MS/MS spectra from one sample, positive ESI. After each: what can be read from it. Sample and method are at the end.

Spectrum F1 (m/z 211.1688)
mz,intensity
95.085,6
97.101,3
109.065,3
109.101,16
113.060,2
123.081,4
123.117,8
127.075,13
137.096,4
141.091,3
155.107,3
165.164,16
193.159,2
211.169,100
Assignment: Ion C13H23O2+, likely [M+H]+ of C13H22O2; structure open. RT = 11.3 min.
Assigned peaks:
- 95.085 = C7H11+ (loss of C6H12O2)
- 97.101 = C7H13+ (loss of C6H10O2)
- 109.065 = C7H9O+ (loss of C6H14O)
- 109.101 = C8H13+ (loss of C5H10O2)
- 113.060 = C6H9O2+ (loss of C7H14)
- 123.081 = C8H11O+ (loss of C5H12O)
- 123.117 = C9H15+ (loss of C4H8O2)
- 127.075 = C7H11O2+ (loss of C6H12)
- 137.096 = C9H13O+ (loss of C4H10O)
- 141.091 = C8H13O2+ (loss of C5H10)
- 155.107 = C9H15O2+ (loss of C4H8)
- 165.164 = C12H21+ (loss of CH2O2)
- 193.159 = C13H21O+ (loss of H2O)
- 211.169 = precursor
Chance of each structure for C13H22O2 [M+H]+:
- 2-heptyl-3,4-dimethyl-2H-furan-5-one, CCCCCCCC1OC(=O)C(C)=C1C (17%)
- 5-methyl-3-(5-methylheptyl)furan-2(5H)-one, CCC(C)CCCCC1=CC(C)OC1=O (4%)
- 3-nonylideneoxolan-2-one, CCCCCCCCC=C1CCOC1=O (3%)
- not listed (76%)

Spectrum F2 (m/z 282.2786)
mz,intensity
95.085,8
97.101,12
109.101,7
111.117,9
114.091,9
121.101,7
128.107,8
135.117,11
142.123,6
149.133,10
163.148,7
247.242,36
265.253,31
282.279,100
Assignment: C18H35NO, seen as [M+H]+: FA 18:1 amide. RT = 12.0 min.
Assigned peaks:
- 95.085 = C7H11+ (loss of C11H25NO)
- 97.101 = C7H13+ (loss of C11H23NO)
- 109.101 = C8H13+ (loss of C10H23NO)
- 111.117 = C8H15+ (loss of C10H21NO)
- 114.091 = C6H12NO+ (loss of C12H24)
- 121.101 = C9H13+ (loss of C9H23NO)
- 128.107 = C7H14NO+ (loss of C11H22)
- 135.117 = C10H15+ (loss of C8H21NO)
- 142.123 = C8H16NO+ (loss of C10H20)
- 149.133 = C11H17+ (loss of C7H19NO)
- 247.242 = C18H31+ (loss of H2O + NH3)
- 265.253 = C18H33O+ (loss of NH3)
- 282.279 = precursor

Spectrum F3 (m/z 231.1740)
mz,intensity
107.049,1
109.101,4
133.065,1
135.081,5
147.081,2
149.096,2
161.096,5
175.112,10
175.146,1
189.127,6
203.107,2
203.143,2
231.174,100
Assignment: Composition C16H23O+; not identified further. RT = 13.5 min.
Assigned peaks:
- 107.049 = C7H7O+ (loss of C9H16)
- 109.101 = C8H13+ (loss of C8H10O)
- 133.065 = C9H9O+ (loss of C7H14)
- 135.081 = C9H11O+ (loss of C7H12)
- 147.081 = C10H11O+ (loss of C6H12)
- 149.096 = C10H13O+ (loss of C6H10)
- 161.096 = C11H13O+ (loss of C5H10)
- 175.112 = C12H15O+ (loss of C4H8)
- 189.127 = C13H17O+ (loss of C3H6)
- 203.143 = C14H19O+ (loss of C2H4)
- 231.174 = precursor

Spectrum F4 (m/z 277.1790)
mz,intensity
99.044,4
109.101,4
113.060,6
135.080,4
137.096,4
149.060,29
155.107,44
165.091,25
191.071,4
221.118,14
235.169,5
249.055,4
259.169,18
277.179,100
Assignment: Composition C17H25O3+; not identified further. RT = 11.8 min.
Assigned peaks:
- 99.044 = C5H7O2+ (loss of C12H18O)
- 109.101 = C8H13+ (loss of C9H12O3)
- 113.060 = C6H9O2+ (loss of C11H16O)
- 135.080 = C9H11O+ (loss of C8H14O2)
- 137.096 = C9H13O+ (loss of C8H12O2)
- 149.060 = C9H9O2+ (loss of C8H16O)
- 155.107 = C9H15O2+ (loss of C8H10O)
- 165.091 = C10H13O2+ (loss of C7H12O)
- 191.071 = C11H11O3+ (loss of C6H14)
- 221.118 = C13H17O3+ (loss of C4H8)
- 235.169 = C15H23O2+ (loss of C2H2O)
- 259.169 = C17H23O2+ (loss of H2O)
- 277.179 = precursor

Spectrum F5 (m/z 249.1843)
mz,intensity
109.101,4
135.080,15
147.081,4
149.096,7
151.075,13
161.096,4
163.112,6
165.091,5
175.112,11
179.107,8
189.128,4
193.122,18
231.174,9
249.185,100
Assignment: Composition C16H25O2+; not identified further. RT = 13.9 min.
Assigned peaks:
- 109.101 = C8H13+ (loss of C8H12O2)
- 135.080 = C9H11O+ (loss of C7H14O)
- 147.081 = C10H11O+ (loss of C6H14O)
- 149.096 = C10H13O+ (loss of C6H12O)
- 151.075 = C9H11O2+ (loss of C7H14)
- 161.096 = C11H13O+ (loss of C5H12O)
- 163.112 = C11H15O+ (loss of C5H10O)
- 165.091 = C10H13O2+ (loss of C6H12)
- 175.112 = C12H15O+ (loss of C4H10O)
- 179.107 = C11H15O2+ (loss of C5H10)
- 189.128 = C13H17O+ (loss of C3H8O)
- 193.122 = C12H17O2+ (loss of C4H8)
- 231.174 = C16H23O+ (loss of H2O)
- 249.185 = precursor

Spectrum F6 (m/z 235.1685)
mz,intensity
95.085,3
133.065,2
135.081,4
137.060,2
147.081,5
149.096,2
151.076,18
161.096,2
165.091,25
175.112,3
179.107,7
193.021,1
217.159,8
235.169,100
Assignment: Ion C15H23O2+, likely [M+H]+ of C15H22O2; structure open. RT = 14.7 min.
Assigned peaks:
- 95.085 = C7H11+ (loss of C8H12O2)
- 133.065 = C9H9O+ (loss of C6H14O)
- 135.081 = C9H11O+ (loss of C6H12O)
- 137.060 = C8H9O2+ (loss of C7H14)
- 147.081 = C10H11O+ (loss of C5H12O)
- 149.096 = C10H13O+ (loss of C5H10O)
- 151.076 = C9H11O2+ (loss of C6H12)
- 161.096 = C11H13O+ (loss of C4H10O)
- 165.091 = C10H13O2+ (loss of C5H10)
- 175.112 = C12H15O+ (loss of C3H8O)
- 179.107 = C11H15O2+ (loss of C4H8)
- 217.159 = C15H21O+ (loss of H2O)
- 235.169 = precursor

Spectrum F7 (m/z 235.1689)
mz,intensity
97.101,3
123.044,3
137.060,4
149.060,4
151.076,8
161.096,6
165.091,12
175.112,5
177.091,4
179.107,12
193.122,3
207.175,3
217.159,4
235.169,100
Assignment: Composition C15H23O2+; not identified further. RT = 12.6 min.
Assigned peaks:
- 97.101 = C7H13+ (loss of C8H10O2)
- 123.044 = C7H7O2+ (loss of C8H16)
- 137.060 = C8H9O2+ (loss of C7H14)
- 149.060 = C9H9O2+ (loss of C6H14)
- 151.076 = C9H11O2+ (loss of C6H12)
- 161.096 = C11H13O+ (loss of C4H10O)
- 165.091 = C10H13O2+ (loss of C5H10)
- 175.112 = C12H15O+ (loss of C3H8O)
- 177.091 = C11H13O2+ (loss of C4H10)
- 179.107 = C11H15O2+ (loss of C4H8)
- 193.122 = C12H17O2+ (loss of C3H6)
- 207.175 = C14H23O+ (loss of CO)
- 217.159 = C15H21O+ (loss of H2O)
- 235.169 = precursor

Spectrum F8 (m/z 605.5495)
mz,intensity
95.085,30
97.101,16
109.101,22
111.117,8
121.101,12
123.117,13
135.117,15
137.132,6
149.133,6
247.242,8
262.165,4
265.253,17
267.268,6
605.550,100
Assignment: Composition C39H73O4+; not identified further. Class: Glycerolipids. RT = 11.8 min.
Assigned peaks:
- 95.085 = C7H11+
- 97.101 = C7H13+
- 109.101 = C8H13+
- 111.117 = C8H15+
- 121.101 = C9H13+
- 123.117 = C9H15+
- 135.117 = C10H15+
- 137.132 = C10H17+
- 149.133 = C11H17+
- 247.242 = C18H31+
- 265.253 = C18H33O+
- 267.268 = C18H35O+
- 605.550 = precursor

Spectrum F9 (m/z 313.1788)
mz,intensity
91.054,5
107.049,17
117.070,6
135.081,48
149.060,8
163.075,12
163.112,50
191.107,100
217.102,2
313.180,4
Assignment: Composition C20H25O3+; not identified further. RT = 13.9 min.
Assigned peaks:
- 91.054 = C7H7+
- 107.049 = C7H7O+
- 117.070 = C9H9+ (loss of C11H16O3)
- 135.081 = C9H11O+ (loss of C11H14O2)
- 149.060 = C9H9O2+ (loss of C11H16O)
- 163.075 = C10H11O2+ (loss of C10H14O)
- 163.112 = C11H15O+ (loss of C9H10O2)
- 191.107 = C12H15O2+ (loss of C8H10O)
- 313.180 = precursor

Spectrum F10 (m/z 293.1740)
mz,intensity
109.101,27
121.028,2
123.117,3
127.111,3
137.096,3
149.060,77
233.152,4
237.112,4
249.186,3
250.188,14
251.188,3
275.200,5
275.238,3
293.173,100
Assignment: Composition C17H25O4+; not identified further. RT = 12.2 min.
Assigned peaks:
- 109.101 = C8H13+ (loss of C9H12O4)
- 149.060 = C9H9O2+ (loss of C8H16O2)
- 237.112 = C13H17O4+ (loss of C4H8)
- 249.186 = C16H25O2+ (loss of CO2)
- 293.173 = precursor

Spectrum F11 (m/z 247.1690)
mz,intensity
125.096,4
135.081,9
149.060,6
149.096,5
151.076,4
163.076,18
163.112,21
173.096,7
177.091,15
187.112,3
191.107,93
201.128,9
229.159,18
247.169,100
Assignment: Ion C16H23O2+, likely [M+H]+ of C16H22O2; structure open. RT = 12.9 min.
Assigned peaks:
- 125.096 = C8H13O+ (loss of C8H10O)
- 135.081 = C9H11O+ (loss of C7H12O)
- 149.060 = C9H9O2+ (loss of C7H14)
- 149.096 = C10H13O+ (loss of C6H10O)
- 163.076 = C10H11O2+ (loss of C6H12)
- 163.112 = C11H15O+ (loss of C5H8O)
- 173.096 = C12H13O+ (loss of C4H10O)
- 177.091 = C11H13O2+ (loss of C5H10)
- 191.107 = C12H15O2+ (loss of C4H8)
- 201.128 = C14H17O+ (loss of C2H6O)
- 229.159 = C16H21O+ (loss of H2O)
- 247.169 = precursor

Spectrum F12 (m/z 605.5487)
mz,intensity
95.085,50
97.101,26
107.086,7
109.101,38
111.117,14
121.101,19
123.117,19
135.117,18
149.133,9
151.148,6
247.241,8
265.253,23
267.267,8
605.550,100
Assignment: Ion C39H73O4+, likely [M+H-H2O]+ of C39H74O5; structure open. RT = 14.2 min.
Assigned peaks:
- 95.085 = C7H11+
- 97.101 = C7H13+
- 107.086 = C8H11+
- 109.101 = C8H13+
- 111.117 = C8H15+
- 121.101 = C9H13+
- 123.117 = C9H15+
- 135.117 = C10H15+
- 149.133 = C11H17+
- 151.148 = C11H19+
- 247.241 = C18H31+
- 265.253 = C18H33O+
- 267.267 = C18H35O+
- 605.550 = precursor

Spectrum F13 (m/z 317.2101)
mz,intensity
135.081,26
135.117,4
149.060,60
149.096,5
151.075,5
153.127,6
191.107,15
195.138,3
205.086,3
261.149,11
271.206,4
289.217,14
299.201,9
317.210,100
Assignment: Composition C20H29O3+; not identified further. RT = 13.0 min.
Assigned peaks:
- 135.081 = C9H11O+ (loss of C11H18O2)
- 135.117 = C10H15+ (loss of C10H14O3)
- 149.060 = C9H9O2+ (loss of C11H20O)
- 149.096 = C10H13O+ (loss of C10H16O2)
- 151.075 = C9H11O2+ (loss of C11H18O)
- 153.127 = C10H17O+ (loss of C10H12O2)
- 191.107 = C12H15O2+ (loss of C8H14O)
- 195.138 = C12H19O2+ (loss of C8H10O)
- 205.086 = C12H13O3+ (loss of C8H16)
- 261.149 = C16H21O3+ (loss of C4H8)
- 271.206 = C19H27O+ (loss of CH2O2)
- 289.217 = C19H29O2+ (loss of CO)
- 299.201 = C20H27O2+ (loss of H2O)
- 317.210 = precursor

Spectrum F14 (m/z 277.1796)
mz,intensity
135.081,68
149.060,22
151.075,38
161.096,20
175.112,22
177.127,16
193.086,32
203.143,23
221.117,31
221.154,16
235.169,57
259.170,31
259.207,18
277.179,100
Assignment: Composition C17H25O3+; not identified further. RT = 13.0 min.
Assigned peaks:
- 135.081 = C9H11O+ (loss of C8H14O2)
- 149.060 = C9H9O2+ (loss of C8H16O)
- 151.075 = C9H11O2+ (loss of C8H14O)
- 161.096 = C11H13O+ (loss of C6H12O2)
- 175.112 = C12H15O+ (loss of C5H10O2)
- 177.127 = C12H17O+ (loss of C5H8O2)
- 193.086 = C11H13O3+ (loss of C6H12)
- 203.143 = C14H19O+ (loss of C3H6O2)
- 221.117 = C13H17O3+ (loss of C4H8)
- 221.154 = C14H21O2+ (loss of C3H4O)
- 235.169 = C15H23O2+ (loss of C2H2O)
- 259.170 = C17H23O2+ (loss of H2O)
- 277.179 = precursor

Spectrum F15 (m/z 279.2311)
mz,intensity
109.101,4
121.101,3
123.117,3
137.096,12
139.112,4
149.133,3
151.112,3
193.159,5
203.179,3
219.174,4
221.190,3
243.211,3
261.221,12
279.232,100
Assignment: Composition C18H31O2+; not identified further. RT = 10.3 min.
Assigned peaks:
- 109.101 = C8H13+ (loss of C10H18O2)
- 121.101 = C9H13+ (loss of C9H18O2)
- 123.117 = C9H15+ (loss of C9H16O2)
- 137.096 = C9H13O+ (loss of C9H18O)
- 139.112 = C9H15O+ (loss of C9H16O)
- 149.133 = C11H17+ (loss of C7H14O2)
- 151.112 = C10H15O+ (loss of C8H16O)
- 193.159 = C13H21O+ (loss of C5H10O)
- 203.179 = C15H23+ (loss of C3H8O2)
- 219.174 = C15H23O+ (loss of C3H8O)
- 221.190 = C15H25O+ (loss of C3H6O)
- 243.211 = C18H27+ (loss of 2 H2O)
- 261.221 = C18H29O+ (loss of H2O)
- 279.232 = precursor

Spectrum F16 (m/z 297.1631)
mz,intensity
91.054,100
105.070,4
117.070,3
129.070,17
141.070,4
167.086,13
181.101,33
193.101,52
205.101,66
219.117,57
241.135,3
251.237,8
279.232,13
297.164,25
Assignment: Composition C23H21+; not identified further. RT = 14.7 min.
Assigned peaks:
- 91.054 = C7H7+
- 129.070 = C10H9+ (loss of C13H12)
- 141.070 = C11H9+ (loss of C12H12)
- 167.086 = C13H11+ (loss of C10H10)
- 181.101 = C14H13+ (loss of C9H8)
- 193.101 = C15H13+ (loss of C8H8)
- 205.101 = C16H13+ (loss of C7H8)
- 219.117 = C17H15+ (loss of C6H6)
- 297.164 = precursor

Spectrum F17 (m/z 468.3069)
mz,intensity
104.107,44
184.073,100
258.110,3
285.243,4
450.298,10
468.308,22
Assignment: Lipid: LPC 14:0 (C22H46NO7P, [M+H]+). RT = 13.8 min.
Assigned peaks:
- 104.107 = C5H14NO+
- 184.073 = C5H15NO4P+
- 450.298 = C22H45NO6P+ (loss of H2O)
- 468.308 = precursor

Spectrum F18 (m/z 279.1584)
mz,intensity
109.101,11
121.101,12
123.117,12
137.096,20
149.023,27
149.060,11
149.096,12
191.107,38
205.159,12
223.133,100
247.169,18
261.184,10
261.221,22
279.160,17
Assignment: Ion C16H23O4+, likely [M+H]+ of C16H22O4; structure open. Class: Benzene and substituted derivatives. RT = 11.5 min.
Assigned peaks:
- 109.101 = C8H13+ (loss of C8H10O4)
- 121.101 = C9H13+ (loss of C7H10O4)
- 123.117 = C9H15+ (loss of C7H8O4)
- 137.096 = C9H13O+ (loss of C7H10O3)
- 149.023 = C8H5O3+ (loss of C8H18O)
- 149.060 = C9H9O2+ (loss of C7H14O2)
- 149.096 = C10H13O+ (loss of C6H10O3)
- 191.107 = C12H15O2+ (loss of C4H8O2)
- 205.159 = C14H21O+ (loss of C2H2O3)
- 223.133 = C13H19O3+ (loss of C3H4O)
- 279.160 = precursor
Chance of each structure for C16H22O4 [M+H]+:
- Dibutyl phthalate, CCCCOC(=O)c1ccccc1C(=O)OCCCC (19%)
- Diisobutyl phthalate, CC(C)COC(=O)c1ccccc1C(=O)OCC(C)C (12%)
- not listed (69%)

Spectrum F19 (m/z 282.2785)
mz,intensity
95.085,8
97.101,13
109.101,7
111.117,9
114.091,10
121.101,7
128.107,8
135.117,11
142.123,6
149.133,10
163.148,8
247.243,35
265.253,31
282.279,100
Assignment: [M+H]+ of FA 18:1 amide, C18H35NO; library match, given at the level the spectrum supports. Belongs to fatty acid amide. RT = 10.4 min.
Assigned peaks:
- 95.085 = C7H11+ (loss of C11H25NO)
- 97.101 = C7H13+ (loss of C11H23NO)
- 109.101 = C8H13+ (loss of C10H23NO)
- 111.117 = C8H15+ (loss of C10H21NO)
- 114.091 = C6H12NO+ (loss of C12H24)
- 121.101 = C9H13+ (loss of C9H23NO)
- 128.107 = C7H14NO+ (loss of C11H22)
- 135.117 = C10H15+ (loss of C8H21NO)
- 142.123 = C8H16NO+ (loss of C10H20)
- 149.133 = C11H17+ (loss of C7H19NO)
- 247.243 = C18H31+ (loss of H2O + NH3)
- 265.253 = C18H33O+ (loss of NH3)
- 282.279 = precursor

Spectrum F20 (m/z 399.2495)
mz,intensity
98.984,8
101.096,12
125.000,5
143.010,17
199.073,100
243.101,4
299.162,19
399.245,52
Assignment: C18H39O7P, seen as [M+H]+. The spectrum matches Tri(butoxyethyl)phosphate, CCCCOCCOP(=O)(OCCOCCCC)OCCOCCCC (MSI level 2). Class: Organic phosphoric acids and derivatives. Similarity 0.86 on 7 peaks. RT = 11.5 min.
Assigned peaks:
- 98.984 = H4O4P+
- 101.096 = C6H13O+ from *CCOCCCC
- 125.000 = C2H6O4P+
- 143.010 = C2H8O5P+
- 199.073 = C6H16O5P+
- 299.162 = C12H28O6P+ from *OP(=O)(OCCOCCCC)OCCOCCCC

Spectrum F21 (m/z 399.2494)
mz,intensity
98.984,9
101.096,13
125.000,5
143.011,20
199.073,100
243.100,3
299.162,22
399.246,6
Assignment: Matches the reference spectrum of Tri(butoxyethyl)phosphate. Formula C18H39O7P, ion [M+H]+, structure O(CCCC)CCOP(=O)(OCCOCCCC)OCCOCCCC. Compound class: Organic acids and derivatives > Organic phosphoric acids and derivatives. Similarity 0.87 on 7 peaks. RT = 14.5 min.
Assigned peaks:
- 98.984 = H4O4P+
- 101.096 = C6H13O+ from *CCOCCCC
- 125.000 = C2H6O4P+
- 143.011 = C2H8O5P+
- 199.073 = C6H16O5P+
- 243.100 = C8H20O6P+ (loss of C10H20O)
- 299.162 = C12H28O6P+ from *OP(=O)(OCCOCCCC)OCCOCCCC

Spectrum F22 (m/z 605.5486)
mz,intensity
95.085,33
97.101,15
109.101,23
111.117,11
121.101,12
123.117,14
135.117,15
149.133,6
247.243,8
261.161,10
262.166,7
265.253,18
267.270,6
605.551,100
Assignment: Ion C39H73O4+, likely [M+H-H2O]+ of C39H74O5; structure open. RT = 12.8 min.
Assigned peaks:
- 95.085 = C7H11+
- 97.101 = C7H13+
- 109.101 = C8H13+
- 111.117 = C8H15+
- 121.101 = C9H13+
- 123.117 = C9H15+
- 135.117 = C10H15+
- 149.133 = C11H17+
- 247.243 = C18H31+
- 265.253 = C18H33O+
- 605.551 = precursor

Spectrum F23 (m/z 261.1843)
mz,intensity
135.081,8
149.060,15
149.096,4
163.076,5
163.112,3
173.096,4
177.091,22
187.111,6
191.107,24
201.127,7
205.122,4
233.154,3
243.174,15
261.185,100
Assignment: Composition C17H25O2+; not identified further. RT = 14.4 min.
Assigned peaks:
- 135.081 = C9H11O+ (loss of C8H14O)
- 149.060 = C9H9O2+ (loss of C8H16)
- 149.096 = C10H13O+ (loss of C7H12O)
- 163.076 = C10H11O2+ (loss of C7H14)
- 163.112 = C11H15O+ (loss of C6H10O)
- 173.096 = C12H13O+ (loss of C5H12O)
- 177.091 = C11H13O2+ (loss of C6H12)
- 187.111 = C13H15O+ (loss of C4H10O)
- 191.107 = C12H15O2+ (loss of C5H10)
- 201.127 = C14H17O+ (loss of C3H8O)
- 205.122 = C13H17O2+ (loss of C4H8)
- 233.154 = C15H21O2+ (loss of C2H4)
- 243.174 = C17H23O+ (loss of H2O)
- 261.185 = precursor

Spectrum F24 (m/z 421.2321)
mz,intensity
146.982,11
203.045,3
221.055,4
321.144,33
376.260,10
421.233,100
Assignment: Ion C18H39NaO7P+, likely [M+Na]+ of C18H39O7P; structure open. Class: Organic phosphoric acids and derivatives. RT = 14.7 min.
Assigned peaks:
- 146.982 = C2H5NaO4P+
- 203.045 = C6H13NaO4P+
- 221.055 = C6H15NaO5P+
- 321.144 = C12H27NaO6P+ (loss of C6H12O)
- 421.233 = precursor
Chance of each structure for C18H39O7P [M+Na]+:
- Tri(butoxyethyl)phosphate, CCCCOCCOP(=O)(OCCOCCCC)OCCOCCCC (17%)
- not listed (83%)

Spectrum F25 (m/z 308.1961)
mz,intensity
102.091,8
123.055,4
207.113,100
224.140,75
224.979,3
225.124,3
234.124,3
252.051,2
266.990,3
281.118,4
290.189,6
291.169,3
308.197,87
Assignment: Composition C16H26N3O3+; not identified further. RT = 10.1 min.
Assigned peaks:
- 102.091 = C5H12NO+
- 207.113 = C11H15N2O2+ (loss of C5H11NO)
- 224.140 = C11H18N3O2+ (loss of C5H8O)
- 308.197 = precursor

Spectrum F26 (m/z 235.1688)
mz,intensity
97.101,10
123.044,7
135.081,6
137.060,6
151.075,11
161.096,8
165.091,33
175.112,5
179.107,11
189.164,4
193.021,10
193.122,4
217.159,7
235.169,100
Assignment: Ion C15H23O2+, likely [M+H]+ of C15H22O2; structure open. RT = 11.7 min.
Assigned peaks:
- 97.101 = C7H13+ (loss of C8H10O2)
- 123.044 = C7H7O2+ (loss of C8H16)
- 135.081 = C9H11O+ (loss of C6H12O)
- 137.060 = C8H9O2+ (loss of C7H14)
- 151.075 = C9H11O2+ (loss of C6H12)
- 161.096 = C11H13O+ (loss of C4H10O)
- 165.091 = C10H13O2+ (loss of C5H10)
- 175.112 = C12H15O+ (loss of C3H8O)
- 179.107 = C11H15O2+ (loss of C4H8)
- 189.164 = C14H21+ (loss of CH2O2)
- 193.122 = C12H17O2+ (loss of C3H6)
- 217.159 = C15H21O+ (loss of H2O)
- 235.169 = precursor

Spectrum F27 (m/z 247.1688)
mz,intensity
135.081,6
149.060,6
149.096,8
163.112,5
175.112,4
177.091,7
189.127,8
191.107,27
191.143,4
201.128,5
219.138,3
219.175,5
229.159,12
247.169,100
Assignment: Composition C16H23O2+; not identified further. RT = 10.1 min.
Assigned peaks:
- 135.081 = C9H11O+ (loss of C7H12O)
- 149.060 = C9H9O2+ (loss of C7H14)
- 149.096 = C10H13O+ (loss of C6H10O)
- 163.112 = C11H15O+ (loss of C5H8O)
- 175.112 = C12H15O+ (loss of C4H8O)
- 177.091 = C11H13O2+ (loss of C5H10)
- 189.127 = C13H17O+ (loss of C3H6O)
- 191.107 = C12H15O2+ (loss of C4H8)
- 191.143 = C13H19O+ (loss of C3H4O)
- 201.128 = C14H17O+ (loss of C2H6O)
- 219.138 = C14H19O2+ (loss of C2H4)
- 219.175 = C15H23O+ (loss of CO)
- 229.159 = C16H21O+ (loss of H2O)
- 247.169 = precursor

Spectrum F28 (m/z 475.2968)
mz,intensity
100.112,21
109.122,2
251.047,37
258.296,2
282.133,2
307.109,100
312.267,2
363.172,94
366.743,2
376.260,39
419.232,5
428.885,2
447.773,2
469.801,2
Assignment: Ion C28H44O4P+, likely [M+H]+ of C28H43O4P; structure open. Class: Organic phosphoric acids and derivatives. RT = 14.3 min.
Assigned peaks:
- 251.047 = C12H12O4P+
- 307.109 = C16H20O4P+ (loss of C12H24)
- 363.172 = C20H28O4P+ (loss of C8H16)
Chance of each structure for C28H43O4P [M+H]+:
- bis(2,4-ditert-butylphenyl) hydrogen phosphate, CC(C)(C)c1ccc(OP(=O)(O)Oc2ccc(C(C)(C)C)cc2C(C)(C)C)c(C(C)(C)C)c1 (34%)
- not listed (66%)

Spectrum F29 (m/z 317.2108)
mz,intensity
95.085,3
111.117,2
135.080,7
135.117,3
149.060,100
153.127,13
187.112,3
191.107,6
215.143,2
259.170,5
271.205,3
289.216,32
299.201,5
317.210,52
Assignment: Composition C20H29O3+; not identified further. RT = 11.9 min.
Assigned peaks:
- 135.080 = C9H11O+ (loss of C11H18O2)
- 149.060 = C9H9O2+ (loss of C11H20O)
- 153.127 = C10H17O+ (loss of C10H12O2)
- 191.107 = C12H15O2+ (loss of C8H14O)
- 259.170 = C17H23O2+ (loss of C3H6O)
- 289.216 = C19H29O2+ (loss of CO)
- 299.201 = C20H27O2+ (loss of H2O)
- 317.210 = precursor

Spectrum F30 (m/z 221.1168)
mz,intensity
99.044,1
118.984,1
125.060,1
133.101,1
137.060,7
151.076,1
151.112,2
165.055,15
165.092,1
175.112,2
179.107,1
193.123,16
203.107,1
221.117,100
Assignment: Composition C13H17O3+; not identified further. RT = 10.6 min.
Assigned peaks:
- 125.060 = C7H9O2+ (loss of C6H8O)
- 133.101 = C10H13+ (loss of C3H4O3)
- 137.060 = C8H9O2+ (loss of C5H8O)
- 151.076 = C9H11O2+ (loss of C4H6O)
- 151.112 = C10H15O+ (loss of C3H2O2)
- 165.055 = C9H9O3+ (loss of C4H8)
- 175.112 = C12H15O+ (loss of CH2O2)
- 179.107 = C11H15O2+ (loss of C2H2O)
- 193.123 = C12H17O2+ (loss of CO)
- 203.107 = C13H15O2+ (loss of H2O)
- 221.117 = precursor

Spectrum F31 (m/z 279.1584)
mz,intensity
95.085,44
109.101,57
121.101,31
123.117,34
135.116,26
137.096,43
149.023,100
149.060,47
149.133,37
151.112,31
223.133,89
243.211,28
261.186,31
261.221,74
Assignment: Ion C16H23O4+, likely [M+H]+ of C16H22O4; structure open. Class: Benzene and substituted derivatives. RT = 12.5 min.
Assigned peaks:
- 95.085 = C7H11+ (loss of C9H12O4)
- 109.101 = C8H13+ (loss of C8H10O4)
- 121.101 = C9H13+ (loss of C7H10O4)
- 123.117 = C9H15+ (loss of C7H8O4)
- 135.116 = C10H15+ (loss of C6H8O4)
- 137.096 = C9H13O+ (loss of C7H10O3)
- 149.023 = C8H5O3+ (loss of C8H18O)
- 149.060 = C9H9O2+ (loss of C7H14O2)
- 149.133 = C11H17+ (loss of C5H6O4)
- 151.112 = C10H15O+ (loss of C6H8O3)
- 223.133 = C13H19O3+ (loss of C3H4O)
Chance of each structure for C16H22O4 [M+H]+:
- Dibutyl phthalate, CCCCOC(=O)c1ccccc1C(=O)OCCCC (19%)
- Diisobutyl phthalate, CC(C)COC(=O)c1ccccc1C(=O)OCC(C)C (12%)
- not listed (69%)

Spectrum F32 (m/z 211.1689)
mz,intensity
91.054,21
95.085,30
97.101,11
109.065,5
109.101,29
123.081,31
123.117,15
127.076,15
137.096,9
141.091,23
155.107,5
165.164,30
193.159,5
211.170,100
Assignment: Ion C13H23O2+, likely [M+H]+ of C13H22O2; structure open. RT = 10.3 min.
Assigned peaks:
- 91.054 = C7H7+ (loss of C6H16O2)
- 95.085 = C7H11+ (loss of C6H12O2)
- 97.101 = C7H13+ (loss of C6H10O2)
- 109.065 = C7H9O+ (loss of C6H14O)
- 109.101 = C8H13+ (loss of C5H10O2)
- 123.081 = C8H11O+ (loss of C5H12O)
- 123.117 = C9H15+ (loss of C4H8O2)
- 127.076 = C7H11O2+ (loss of C6H12)
- 137.096 = C9H13O+ (loss of C4H10O)
- 141.091 = C8H13O2+ (loss of C5H10)
- 155.107 = C9H15O2+ (loss of C4H8)
- 165.164 = C12H21+ (loss of CH2O2)
- 193.159 = C13H21O+ (loss of H2O)
- 211.170 = precursor
Chance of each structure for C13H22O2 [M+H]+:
- 2-heptyl-3,4-dimethyl-2H-furan-5-one, CCCCCCCC1OC(=O)C(C)=C1C (18%)
- 5-methyl-3-(5-methylheptyl)furan-2(5H)-one, CCC(C)CCCCC1=CC(C)OC1=O (7%)
- not listed (75%)

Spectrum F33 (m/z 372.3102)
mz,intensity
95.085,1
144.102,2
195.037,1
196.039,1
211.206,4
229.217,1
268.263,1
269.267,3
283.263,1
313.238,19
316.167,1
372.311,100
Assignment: Level 3: C21H42NO4 | [M]+ | CAR 14:0 or isomer. The spectrum gives chain length, not branching or attachment site. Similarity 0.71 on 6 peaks. RT = 13.6 min.
Assigned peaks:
- 144.102 = C7H14NO2+
- 211.206 = C14H27O+ (loss of C7H15NO3)
- 229.217 = C14H29O2+ (loss of C7H13NO2)
- 268.263 = C17H34NO+ (loss of C4H8O3)
- 313.238 = C18H33O4+ (loss of C3H9N)
- 372.311 = precursor

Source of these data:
Organism: Homo sapiens
Mass spectrometer: LTQ Orbitrap Velos
Study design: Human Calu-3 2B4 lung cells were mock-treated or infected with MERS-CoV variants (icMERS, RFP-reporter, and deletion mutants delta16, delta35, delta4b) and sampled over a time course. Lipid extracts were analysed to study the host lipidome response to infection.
Method: lipidomics, positive mode
Time: 0 hours
Material: Calu-3 2B4 cells
Treatment: icMERS-CoV infection
Title: Human Calu-3 cell lipidome response to an icMERS coronavirus
